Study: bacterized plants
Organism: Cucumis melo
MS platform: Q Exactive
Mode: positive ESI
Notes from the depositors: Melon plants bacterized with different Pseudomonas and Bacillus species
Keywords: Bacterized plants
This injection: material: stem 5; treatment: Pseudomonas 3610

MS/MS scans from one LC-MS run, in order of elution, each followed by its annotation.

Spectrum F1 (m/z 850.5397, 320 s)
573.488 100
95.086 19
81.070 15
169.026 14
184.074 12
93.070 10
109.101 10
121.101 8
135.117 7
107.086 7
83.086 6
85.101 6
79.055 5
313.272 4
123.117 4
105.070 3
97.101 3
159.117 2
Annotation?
Ion C43H81NO13P+, likely [M+NH4]+ of C43H77O13P; structure open. Likely class: Glycerophospholipids.

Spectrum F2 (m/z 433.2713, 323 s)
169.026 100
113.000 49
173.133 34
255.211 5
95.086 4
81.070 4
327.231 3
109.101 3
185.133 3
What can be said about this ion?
Composition C22H42O6P+; not identified further. Another ion of the same compound would help confirm this.

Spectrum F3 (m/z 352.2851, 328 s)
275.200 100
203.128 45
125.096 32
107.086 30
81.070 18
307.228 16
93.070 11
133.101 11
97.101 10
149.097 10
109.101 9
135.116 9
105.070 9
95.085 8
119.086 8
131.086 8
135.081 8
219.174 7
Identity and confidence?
Fragments: 275.200 C18H27O2+, 125.096 C8H13O+, 107.086 C8H11+, 81.070 C6H9+. Composition C21H38NO3+; not identified further.

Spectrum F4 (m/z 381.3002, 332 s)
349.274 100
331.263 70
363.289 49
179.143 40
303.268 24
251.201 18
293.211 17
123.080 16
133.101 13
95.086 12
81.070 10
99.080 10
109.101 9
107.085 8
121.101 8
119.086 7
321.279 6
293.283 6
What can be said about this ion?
Composition C23H41O4+; not identified further.

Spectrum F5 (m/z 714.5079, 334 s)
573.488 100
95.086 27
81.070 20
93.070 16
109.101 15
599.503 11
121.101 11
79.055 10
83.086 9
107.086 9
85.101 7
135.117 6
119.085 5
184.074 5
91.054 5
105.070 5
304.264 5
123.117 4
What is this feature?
Composition C39H73NO8P+; not identified further. Likely class: Glycerophospholipids.

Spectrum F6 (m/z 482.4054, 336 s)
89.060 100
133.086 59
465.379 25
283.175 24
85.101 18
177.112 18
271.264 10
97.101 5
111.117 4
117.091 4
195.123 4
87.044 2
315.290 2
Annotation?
Assigned ions: 465.379 C25H53O7+, 283.175 C12H27O7+. Ion C25H56NO7+, likely [M+NH4]+ of C25H52O7; structure open. Likely class: Organooxygen compounds.
Ranked candidates for C25H52O7 [M+NH4]+: CCCCCCCCCCCCCOCCOCCOCCOCCOCCOCCO, p=30%; CC(C)CCCCCCCCCCOCCOCCOCCOCCOCCOCCO, p=9%; other, p=61%

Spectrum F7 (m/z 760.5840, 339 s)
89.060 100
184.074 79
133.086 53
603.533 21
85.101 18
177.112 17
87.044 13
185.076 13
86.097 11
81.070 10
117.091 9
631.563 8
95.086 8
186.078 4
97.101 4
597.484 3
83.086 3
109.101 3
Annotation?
[M+H]+ of PC 34:1, C42H82NO8P (rule-based lipid annotation).

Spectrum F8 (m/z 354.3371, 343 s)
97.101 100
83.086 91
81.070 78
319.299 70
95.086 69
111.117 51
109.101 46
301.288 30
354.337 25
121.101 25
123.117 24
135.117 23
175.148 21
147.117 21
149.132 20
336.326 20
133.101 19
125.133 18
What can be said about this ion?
Level 3: related to the [M+H]+ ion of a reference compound, NCCCCCCCCCCCCCCCC(=O)C1CCCCC1, with +O (+15.9949 Da). So [M+H]+ of C22H43NO2. The link is tentative.

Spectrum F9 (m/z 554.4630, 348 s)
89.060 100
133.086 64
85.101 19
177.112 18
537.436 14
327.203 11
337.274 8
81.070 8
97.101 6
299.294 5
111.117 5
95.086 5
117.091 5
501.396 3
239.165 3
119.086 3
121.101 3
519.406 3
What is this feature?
Ion C29H64NO8+, likely [M+NH4]+ of C29H60O8; structure open. Likely class: Organooxygen compounds.
Ranked candidates for C29H60O8 [M+NH4]+: CCCCCCCCCCCCCCCOCCOCCOCCOCCOCCOCCOCCO, p=48%; other, p=52%

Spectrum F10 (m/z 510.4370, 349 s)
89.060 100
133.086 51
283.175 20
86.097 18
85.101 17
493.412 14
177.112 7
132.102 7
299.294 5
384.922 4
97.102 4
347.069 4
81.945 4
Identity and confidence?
Ion C27H60NO7+, likely [M+NH4]+ of C27H56O7; structure open.
Ranked candidates for C27H56O7 [M+NH4]+: CCCCCCCCCCCCCCCOCCOCCOCCOCCOCCOCCO, p=50%; other, p=50%

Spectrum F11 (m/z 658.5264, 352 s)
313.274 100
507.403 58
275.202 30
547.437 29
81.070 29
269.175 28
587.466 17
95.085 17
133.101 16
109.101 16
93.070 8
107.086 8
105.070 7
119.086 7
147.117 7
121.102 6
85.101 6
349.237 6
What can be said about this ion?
Assigned ions: 587.466 C37H63O5+, 547.437 C34H59O5+, 313.274 C19H37O3+, 275.202 C18H27O2+, 269.175 C15H25O4+, 81.070 C6H9+. Ion C37H72NO8+, likely [M+NH4]+ of C37H68O8; structure open.

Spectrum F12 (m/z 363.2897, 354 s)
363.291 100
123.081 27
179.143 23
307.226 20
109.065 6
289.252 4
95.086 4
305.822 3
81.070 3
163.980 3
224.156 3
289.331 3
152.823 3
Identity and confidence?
Composition C23H39O3+; not identified further. Likely class: Fatty Acyls.

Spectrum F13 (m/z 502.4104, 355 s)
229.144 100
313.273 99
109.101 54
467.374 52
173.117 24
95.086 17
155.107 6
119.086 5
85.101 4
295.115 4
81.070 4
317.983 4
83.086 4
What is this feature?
Fragment formulas: 313.273 C19H37O3+, 229.144 C12H21O4+. Composition C28H56NO6+; not identified further. Likely class: Glycerolipids.

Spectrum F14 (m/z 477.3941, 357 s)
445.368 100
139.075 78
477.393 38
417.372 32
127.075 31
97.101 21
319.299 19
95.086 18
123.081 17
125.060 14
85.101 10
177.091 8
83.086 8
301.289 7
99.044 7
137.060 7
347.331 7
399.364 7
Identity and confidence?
Composition C30H53O4+; not identified further.

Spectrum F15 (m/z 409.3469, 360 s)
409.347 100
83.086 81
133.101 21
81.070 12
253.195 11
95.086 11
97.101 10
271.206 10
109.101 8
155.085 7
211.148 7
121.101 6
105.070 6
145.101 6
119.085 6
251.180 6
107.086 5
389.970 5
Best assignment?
Assigned ions: 253.195 C19H25+, 133.101 C10H13+, 83.086 C6H11+, 81.070 C6H9+. Composition C29H45O+; not identified further. Likely class: Steroids and steroid derivatives.

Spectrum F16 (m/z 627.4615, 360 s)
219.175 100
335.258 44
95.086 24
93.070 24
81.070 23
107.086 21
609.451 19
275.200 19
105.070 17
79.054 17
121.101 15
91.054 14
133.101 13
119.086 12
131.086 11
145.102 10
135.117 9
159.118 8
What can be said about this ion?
Assigned ions: 335.258 C21H35O3+, 219.175 C15H23O+, 107.086 C8H11+, 95.086 C7H11+, 93.070 C7H9+, 81.070 C6H9+. Tentative composition C39H63O6+.

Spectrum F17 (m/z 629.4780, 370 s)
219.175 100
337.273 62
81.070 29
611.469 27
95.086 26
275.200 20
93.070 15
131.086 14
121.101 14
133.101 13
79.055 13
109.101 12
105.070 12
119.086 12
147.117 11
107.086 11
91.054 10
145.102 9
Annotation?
Tentative composition C39H65O6+. Another ion of the same compound would help confirm this.

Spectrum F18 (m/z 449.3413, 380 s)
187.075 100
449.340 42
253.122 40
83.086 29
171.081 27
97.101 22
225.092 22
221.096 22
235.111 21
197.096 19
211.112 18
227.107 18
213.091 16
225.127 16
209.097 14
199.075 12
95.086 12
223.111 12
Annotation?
Tentative composition C31H45O2+. Likely class: Prenol lipids.

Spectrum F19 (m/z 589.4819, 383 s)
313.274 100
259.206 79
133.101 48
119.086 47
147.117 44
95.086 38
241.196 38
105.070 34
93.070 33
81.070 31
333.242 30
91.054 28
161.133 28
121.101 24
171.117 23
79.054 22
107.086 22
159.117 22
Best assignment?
Ion C37H65O5+, likely [M+H]+ of C37H64O5; structure open. Likely class: Glycerolipids.

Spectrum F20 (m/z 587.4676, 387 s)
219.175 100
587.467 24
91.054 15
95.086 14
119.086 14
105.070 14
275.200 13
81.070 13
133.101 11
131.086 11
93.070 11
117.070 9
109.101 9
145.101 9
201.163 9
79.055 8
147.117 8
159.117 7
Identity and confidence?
Tentative composition C37H63O5+. Another ion of the same compound would help confirm this.

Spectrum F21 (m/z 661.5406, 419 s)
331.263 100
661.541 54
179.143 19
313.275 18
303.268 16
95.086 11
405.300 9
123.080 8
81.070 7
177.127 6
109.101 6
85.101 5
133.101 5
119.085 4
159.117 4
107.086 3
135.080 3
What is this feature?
Formula C41H72O6 ([M+H]+), rings plus double bonds: 6. No structure assigned.

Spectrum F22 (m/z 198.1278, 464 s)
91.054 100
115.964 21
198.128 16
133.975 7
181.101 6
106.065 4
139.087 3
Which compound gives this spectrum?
Peaks explained: 181.101 C14H13+, 91.054 C7H7+. Composition C14H16N+; not identified further. Likely class: Benzene and substituted derivatives.
